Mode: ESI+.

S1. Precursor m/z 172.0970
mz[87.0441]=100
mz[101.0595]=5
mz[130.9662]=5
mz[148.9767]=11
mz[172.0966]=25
The ion is C8H14NO3+. Possibly formed in the source. RT 3.5 min.
Peaks: 172.0966: C8H14NO3+ precursor; 101.0595: C5H9O2+ (C3H5NO lost); 87.0441: C4H7O2+ (C4H7NO lost)

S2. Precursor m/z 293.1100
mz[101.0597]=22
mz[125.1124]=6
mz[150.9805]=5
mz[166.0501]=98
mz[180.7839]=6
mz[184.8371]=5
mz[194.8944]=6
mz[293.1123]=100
Not annotated. RT 3.7 min.

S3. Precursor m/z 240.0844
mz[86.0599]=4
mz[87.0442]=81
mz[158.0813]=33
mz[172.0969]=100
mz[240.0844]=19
Ion C9H15NNaO5+, likely [M+Na]+ of C9H15NO5; structure open. Likely class: Carboxylic acids and derivatives. Another ion of the same compound would help confirm this. RT 3.7 min.
Peaks: 240.0844: C9H15NNaO5+ precursor; 172.0969: C8H14NO3+ (CHNaO2 lost); 158.0813: C7H12NO3+ (C2H3NaO2 lost); 87.0442: C4H7O2+; 86.0599: C4H8NO+

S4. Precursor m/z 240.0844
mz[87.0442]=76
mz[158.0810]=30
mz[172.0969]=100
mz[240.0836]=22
Ion C9H15NNaO5+, likely [M+Na]+ of C9H15NO5; structure open. Likely class: Carboxylic acids and derivatives. Another ion of the same compound would help confirm this. RT 3.8 min.
Peaks: 240.0836: C9H15NNaO5+ precursor; 172.0969: C8H14NO3+ (CHNaO2 lost); 158.0810: C7H12NO3+ (C2H3NaO2 lost); 87.0442: C4H7O2+

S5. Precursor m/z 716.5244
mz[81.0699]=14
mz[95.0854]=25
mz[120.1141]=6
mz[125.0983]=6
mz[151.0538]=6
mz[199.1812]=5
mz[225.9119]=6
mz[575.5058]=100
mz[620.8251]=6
Fragments are those of a phosphatidylethanolamine. Mass fits PE 34:2, C39H74NO8P, as [M+H]+. RT 4.0 min.
Peaks: 575.5058: C37H67O4+; 151.0538: C12H7+; 95.0854: C7H11+; 81.0699: C6H9+

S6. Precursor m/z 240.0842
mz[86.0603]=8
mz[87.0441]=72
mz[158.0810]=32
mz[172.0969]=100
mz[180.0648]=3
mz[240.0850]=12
Ion C9H15NNaO5+, likely [M+Na]+ of C9H15NO5; structure open. Likely class: Carboxylic acids and derivatives. Another ion of the same compound would help confirm this. RT 4.0 min.
Peaks: 240.0850: C9H15NNaO5+ precursor; 172.0969: C8H14NO3+ (CHNaO2 lost); 158.0810: C7H12NO3+ (C2H3NaO2 lost); 87.0441: C4H7O2+; 86.0603: C4H8NO+

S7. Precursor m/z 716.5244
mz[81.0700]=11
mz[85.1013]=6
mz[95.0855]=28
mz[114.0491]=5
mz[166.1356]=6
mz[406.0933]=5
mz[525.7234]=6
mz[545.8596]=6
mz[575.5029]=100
PE 34:2, C39H74NO8P, [M+H]+; phosphatidylethanolamine by its class-specific fragments. Sum composition; the individual chains are not resolved. RT 4.1 min.
Peaks: 575.5029: C37H67O4+; 95.0855: C7H11+; 85.1013: C6H13+; 81.0700: C6H9+

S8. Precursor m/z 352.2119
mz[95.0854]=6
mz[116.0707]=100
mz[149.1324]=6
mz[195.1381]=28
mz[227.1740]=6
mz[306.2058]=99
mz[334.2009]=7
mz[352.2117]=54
Ion C19H30NO5+, likely [M+H]+ of C19H29NO5; structure open. Likely class: Carboxylic acids and derivatives. RT 4.1 min.
Peaks: 352.2117: C19H30NO5+ precursor; 334.2009: C19H28NO4+ (H2O lost); 306.2058: C18H28NO3+ (CH2O2 lost); 195.1381: C12H19O2+; 149.1324: C11H17+; 116.0707: C5H10NO2+; 95.0854: C7H11+

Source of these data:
Organism: Zea mays, Bacillus subtilis
Acquired on: Q-Exactive
Preparation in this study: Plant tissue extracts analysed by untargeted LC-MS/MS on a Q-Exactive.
Time: time point T1
Material: root
Dataset: Corn Time Laps II
Tags: plant microbe interaction, non-targted metabolomics
Accession: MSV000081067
